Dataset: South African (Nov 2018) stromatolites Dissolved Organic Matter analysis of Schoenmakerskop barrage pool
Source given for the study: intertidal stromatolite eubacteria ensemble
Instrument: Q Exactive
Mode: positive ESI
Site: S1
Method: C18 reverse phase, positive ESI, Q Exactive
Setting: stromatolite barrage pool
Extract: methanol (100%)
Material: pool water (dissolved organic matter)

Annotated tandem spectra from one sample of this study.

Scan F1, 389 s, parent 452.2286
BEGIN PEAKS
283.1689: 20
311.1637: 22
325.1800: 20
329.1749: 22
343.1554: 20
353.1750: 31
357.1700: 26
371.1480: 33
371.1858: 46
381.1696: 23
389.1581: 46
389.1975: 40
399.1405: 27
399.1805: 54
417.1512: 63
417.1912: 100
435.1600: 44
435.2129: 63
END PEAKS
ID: Likely formula C23H30O8 ([M+NH4]+, ion C23H34NO8+).
Assigned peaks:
  283.1689 C19H23O2+ (loss of C4H11NO6)
  311.1637 C20H23O3+ (loss of C3H11NO5)
  325.1800 C21H25O3+ (loss of C2H9NO5)
  329.1749 C20H25O4+ (loss of C3H9NO4)
  353.1750 C22H25O4+ (loss of CH9NO4)
  357.1700 C21H25O5+ (loss of C2H9NO3)
  371.1480 C21H23O6+ (loss of C2H11NO2)
  371.1858 C22H27O5+ (loss of CH7NO3)
  381.1696 C23H25O5+ (loss of H9NO3)
  399.1805 C23H27O6+ (loss of 2 H2O + NH3)
  417.1912 C23H29O7+ (loss of H2O + NH3)

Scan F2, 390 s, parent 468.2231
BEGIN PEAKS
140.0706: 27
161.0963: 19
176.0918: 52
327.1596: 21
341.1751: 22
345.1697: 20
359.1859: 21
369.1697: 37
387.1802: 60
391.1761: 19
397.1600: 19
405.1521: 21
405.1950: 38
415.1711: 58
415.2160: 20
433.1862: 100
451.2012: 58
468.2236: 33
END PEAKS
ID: Composition C23H34NO9+; not identified further.
Assigned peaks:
  161.0963 C11H13O+
  176.0918 C7H14NO4+
  327.1596 C20H23O4+ (loss of C3H11NO5)
  341.1751 C21H25O4+ (loss of C2H9NO5)
  345.1697 C20H25O5+ (loss of C3H9NO4)
  359.1859 C21H27O5+ (loss of C2H7NO4)
  369.1697 C22H25O5+ (loss of CH9NO4)
  387.1802 C22H27O6+ (loss of CH7NO3)
  391.1761 C21H27O7+ (loss of C2H7NO2)
  433.1862 C23H29O8+ (loss of H2O + NH3)
  468.2236 C23H34NO9+ precursor

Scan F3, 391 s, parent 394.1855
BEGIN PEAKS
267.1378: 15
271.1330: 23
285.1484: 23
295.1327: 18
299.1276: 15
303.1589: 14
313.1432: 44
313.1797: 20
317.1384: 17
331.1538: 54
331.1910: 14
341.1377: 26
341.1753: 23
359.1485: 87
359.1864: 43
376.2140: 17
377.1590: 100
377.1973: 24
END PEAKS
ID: Likely formula C20H24O7 ([M+NH4]+, ion C20H28NO7+).
Assigned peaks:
  267.1378 C18H19O2+ (loss of C2H9NO5)
  271.1330 C17H19O3+ (loss of C3H9NO4)
  285.1484 C18H21O3+ (loss of C2H7NO4)
  295.1327 C19H19O3+ (loss of CH9NO4)
  299.1276 C18H19O4+ (loss of C2H9NO3)
  303.1589 C18H23O4+ (loss of C2H5NO3)
  313.1432 C19H21O4+ (loss of CH7NO3)
  317.1384 C18H21O5+ (loss of C2H7NO2)
  331.1538 C19H23O5+ (loss of CH5NO2)
  341.1377 C20H21O5+ (loss of 2 H2O + NH3)
  359.1485 C20H23O6+ (loss of H2O + NH3)
  377.1590 C20H25O7+ (loss of NH3)

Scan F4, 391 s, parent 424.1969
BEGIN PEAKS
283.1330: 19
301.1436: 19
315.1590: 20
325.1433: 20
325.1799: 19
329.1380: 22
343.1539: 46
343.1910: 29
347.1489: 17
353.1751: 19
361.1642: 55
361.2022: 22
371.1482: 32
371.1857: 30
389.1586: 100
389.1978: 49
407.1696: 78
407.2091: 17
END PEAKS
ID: Likely formula C21H26O8 ([M+NH4]+, ion C21H30NO8+).
Assigned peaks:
  283.1330 C18H19O3+ (loss of C3H11NO5)
  301.1436 C18H21O4+ (loss of C3H9NO4)
  315.1590 C19H23O4+ (loss of C2H7NO4)
  325.1433 C20H21O4+ (loss of CH9NO4)
  329.1380 C19H21O5+ (loss of C2H9NO3)
  343.1539 C20H23O5+ (loss of CH7NO3)
  347.1489 C19H23O6+ (loss of C2H7NO2)
  361.1642 C20H25O6+ (loss of CH5NO2)
  371.1482 C21H23O6+ (loss of 2 H2O + NH3)
  389.1586 C21H25O7+ (loss of H2O + NH3)
  407.1696 C21H27O8+ (loss of NH3)

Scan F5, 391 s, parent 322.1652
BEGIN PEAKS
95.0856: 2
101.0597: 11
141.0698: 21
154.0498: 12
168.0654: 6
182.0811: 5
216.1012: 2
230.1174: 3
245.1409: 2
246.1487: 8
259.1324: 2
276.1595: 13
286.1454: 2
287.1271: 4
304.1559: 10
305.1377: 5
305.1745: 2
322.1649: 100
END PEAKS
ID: Composition C17H24NO5+; not identified further.
Assigned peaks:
  95.0856 C7H11+
  101.0597 C5H9O2+
  141.0698 C11H9+ (loss of C6H15NO5)
  154.0498 C7H8NO3+ (loss of C10H16O2)
  168.0654 C8H10NO3+ (loss of C9H14O2)
  182.0811 C9H12NO3+ (loss of C8H12O2)
  216.1012 C13H14NO2+ (loss of C4H10O3)
  230.1174 C14H16NO2+ (loss of C3H8O3)
  246.1487 C15H20NO2+ (loss of C2H4O3)
  259.1324 C16H19O3+ (loss of CH5NO2)
  276.1595 C16H22NO3+ (loss of CH2O2)
  287.1271 C17H19O4+ (loss of H2O + NH3)
  305.1377 C17H21O5+ (loss of NH3)
  322.1649 C17H24NO5+ precursor

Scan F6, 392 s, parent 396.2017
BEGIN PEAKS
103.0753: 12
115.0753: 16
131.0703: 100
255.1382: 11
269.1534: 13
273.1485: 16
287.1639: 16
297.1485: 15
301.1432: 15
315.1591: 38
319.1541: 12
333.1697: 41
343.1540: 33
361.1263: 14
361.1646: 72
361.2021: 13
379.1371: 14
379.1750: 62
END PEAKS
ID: Likely formula C20H26O7 ([M+NH4]+, ion C20H30NO7+).
Assigned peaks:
  103.0753 C5H11O2+
  115.0753 C6H11O2+
  131.0703 C6H11O3+
  255.1382 C17H19O2+ (loss of C3H11NO5)
  269.1534 C18H21O2+ (loss of C2H9NO5)
  273.1485 C17H21O3+ (loss of C3H9NO4)
  287.1639 C18H23O3+ (loss of C2H7NO4)
  297.1485 C19H21O3+ (loss of CH9NO4)
  301.1432 C18H21O4+ (loss of C2H9NO3)
  315.1591 C19H23O4+ (loss of CH7NO3)
  319.1541 C18H23O5+ (loss of C2H7NO2)
  333.1697 C19H25O5+ (loss of CH5NO2)
  343.1540 C20H23O5+ (loss of 2 H2O + NH3)
  361.1646 C20H25O6+ (loss of H2O + NH3)
  379.1750 C20H27O7+ (loss of NH3)

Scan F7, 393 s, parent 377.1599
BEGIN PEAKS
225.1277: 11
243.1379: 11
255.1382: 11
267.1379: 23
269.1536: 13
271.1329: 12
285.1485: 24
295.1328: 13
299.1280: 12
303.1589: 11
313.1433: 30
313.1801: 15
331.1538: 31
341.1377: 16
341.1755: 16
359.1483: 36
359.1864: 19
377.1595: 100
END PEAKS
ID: Composition C20H25O7+; not identified further.
Assigned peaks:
  225.1277 C16H17O+ (loss of C4H8O6)
  243.1379 C16H19O2+ (loss of C4H6O5)
  255.1382 C17H19O2+ (loss of C3H6O5)
  267.1379 C18H19O2+ (loss of C2H6O5)
  269.1536 C18H21O2+ (loss of C2H4O5)
  271.1329 C17H19O3+ (loss of C3H6O4)
  285.1485 C18H21O3+ (loss of C2H4O4)
  295.1328 C19H19O3+ (loss of CH6O4)
  299.1280 C18H19O4+ (loss of C2H6O3)
  303.1589 C18H23O4+ (loss of C2H2O3)
  313.1433 C19H21O4+ (loss of CH2O2 + H2O)
  331.1538 C19H23O5+ (loss of CH2O2)
  341.1377 C20H21O5+ (loss of 2 H2O)
  359.1483 C20H23O6+ (loss of H2O)
  377.1595 C20H25O7+ precursor

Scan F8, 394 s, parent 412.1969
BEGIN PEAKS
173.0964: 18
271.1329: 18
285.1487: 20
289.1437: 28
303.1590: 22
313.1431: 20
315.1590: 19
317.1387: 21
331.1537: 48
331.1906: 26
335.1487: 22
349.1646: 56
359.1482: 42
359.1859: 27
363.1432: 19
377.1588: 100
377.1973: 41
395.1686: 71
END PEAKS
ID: Likely formula C20H26O8 ([M+NH4]+, ion C20H30NO8+).
Assigned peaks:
  173.0964 C12H13O+
  271.1329 C17H19O3+ (loss of C3H11NO5)
  285.1487 C18H21O3+ (loss of C2H9NO5)
  289.1437 C17H21O4+ (loss of C3H9NO4)
  303.1590 C18H23O4+ (loss of C2H7NO4)
  313.1431 C19H21O4+ (loss of CH9NO4)
  315.1590 C19H23O4+ (loss of CH7NO4)
  317.1387 C18H21O5+ (loss of C2H9NO3)
  331.1537 C19H23O5+ (loss of CH7NO3)
  335.1487 C18H23O6+ (loss of C2H7NO2)
  349.1646 C19H25O6+ (loss of CH5NO2)
  359.1482 C20H23O6+ (loss of 2 H2O + NH3)
  363.1432 C19H23O7+ (loss of CH7NO)
  377.1588 C20H25O7+ (loss of H2O + NH3)

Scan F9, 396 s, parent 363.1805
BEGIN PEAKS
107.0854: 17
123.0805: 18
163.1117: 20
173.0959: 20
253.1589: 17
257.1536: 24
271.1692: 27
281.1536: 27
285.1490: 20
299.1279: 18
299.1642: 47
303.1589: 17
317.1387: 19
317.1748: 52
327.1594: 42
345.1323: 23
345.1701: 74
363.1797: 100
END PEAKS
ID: Composition C20H27O6+; not identified further.
Assigned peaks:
  107.0854 C8H11+
  123.0805 C8H11O+
  163.1117 C11H15O+
  173.0959 C12H13O+ (loss of C8H14O5)
  253.1589 C18H21O+ (loss of C2H6O5)
  257.1536 C17H21O2+ (loss of C3H6O4)
  271.1692 C18H23O2+ (loss of C2H4O4)
  281.1536 C19H21O2+ (loss of CH6O4)
  285.1490 C18H21O3+ (loss of C2H6O3)
  299.1279 C18H19O4+ (loss of C2H8O2)
  299.1642 C19H23O3+ (loss of CH2O2 + H2O)
  303.1589 C18H23O4+ (loss of C2H4O2)
  317.1387 C18H21O5+ (loss of C2H6O)
  317.1748 C19H25O4+ (loss of CH2O2)
  327.1594 C20H23O4+ (loss of 2 H2O)
  345.1701 C20H25O5+ (loss of H2O)
  363.1797 C20H27O6+ precursor

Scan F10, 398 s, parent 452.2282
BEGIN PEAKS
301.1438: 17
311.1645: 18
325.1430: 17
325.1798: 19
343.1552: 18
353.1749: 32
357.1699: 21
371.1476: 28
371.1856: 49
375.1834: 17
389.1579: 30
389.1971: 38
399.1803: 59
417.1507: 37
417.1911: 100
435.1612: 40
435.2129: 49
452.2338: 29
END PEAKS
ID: Likely formula C23H30O8 ([M+NH4]+, ion C23H34NO8+).
Assigned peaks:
  301.1438 C18H21O4+ (loss of C5H13NO4)
  311.1645 C20H23O3+ (loss of C3H11NO5)
  325.1430 C20H21O4+ (loss of C3H13NO4)
  325.1798 C21H25O3+ (loss of C2H9NO5)
  353.1749 C22H25O4+ (loss of CH9NO4)
  357.1699 C21H25O5+ (loss of C2H9NO3)
  371.1856 C22H27O5+ (loss of CH7NO3)
  399.1803 C23H27O6+ (loss of 2 H2O + NH3)
  417.1911 C23H29O7+ (loss of H2O + NH3)

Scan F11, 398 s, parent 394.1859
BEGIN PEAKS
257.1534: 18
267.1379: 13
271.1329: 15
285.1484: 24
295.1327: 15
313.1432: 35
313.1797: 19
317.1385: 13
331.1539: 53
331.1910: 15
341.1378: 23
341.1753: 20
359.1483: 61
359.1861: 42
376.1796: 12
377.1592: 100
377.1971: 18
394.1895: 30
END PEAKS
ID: Likely formula C20H24O7 ([M+NH4]+, ion C20H28NO7+).
Assigned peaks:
  257.1534 C17H21O2+ (loss of C3H7NO5)
  267.1379 C18H19O2+ (loss of C2H9NO5)
  271.1329 C17H19O3+ (loss of C3H9NO4)
  285.1484 C18H21O3+ (loss of C2H7NO4)
  295.1327 C19H19O3+ (loss of CH9NO4)
  313.1432 C19H21O4+ (loss of CH7NO3)
  317.1385 C18H21O5+ (loss of C2H7NO2)
  331.1539 C19H23O5+ (loss of CH5NO2)
  341.1378 C20H21O5+ (loss of 2 H2O + NH3)
  359.1483 C20H23O6+ (loss of H2O + NH3)
  377.1592 C20H25O7+ (loss of NH3)
  394.1895 C20H28NO7+ precursor

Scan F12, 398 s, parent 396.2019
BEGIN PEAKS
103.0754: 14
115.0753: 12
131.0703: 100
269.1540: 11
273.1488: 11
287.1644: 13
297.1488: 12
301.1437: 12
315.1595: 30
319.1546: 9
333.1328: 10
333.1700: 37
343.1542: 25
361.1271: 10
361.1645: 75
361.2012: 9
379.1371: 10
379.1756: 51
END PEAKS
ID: Likely formula C20H26O7 ([M+NH4]+, ion C20H30NO7+).
Assigned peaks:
  103.0754 C5H11O2+
  115.0753 C6H11O2+
  131.0703 C6H11O3+
  269.1540 C18H21O2+ (loss of C2H9NO5)
  273.1488 C17H21O3+ (loss of C3H9NO4)
  287.1644 C18H23O3+ (loss of C2H7NO4)
  297.1488 C19H21O3+ (loss of CH9NO4)
  301.1437 C18H21O4+ (loss of C2H9NO3)
  315.1595 C19H23O4+ (loss of CH7NO3)
  319.1546 C18H23O5+ (loss of C2H7NO2)
  333.1328 C18H21O6+ (loss of C2H9NO)
  333.1700 C19H25O5+ (loss of CH5NO2)
  343.1542 C20H23O5+ (loss of 2 H2O + NH3)
  361.1645 C20H25O6+ (loss of H2O + NH3)
  379.1756 C20H27O7+ (loss of NH3)
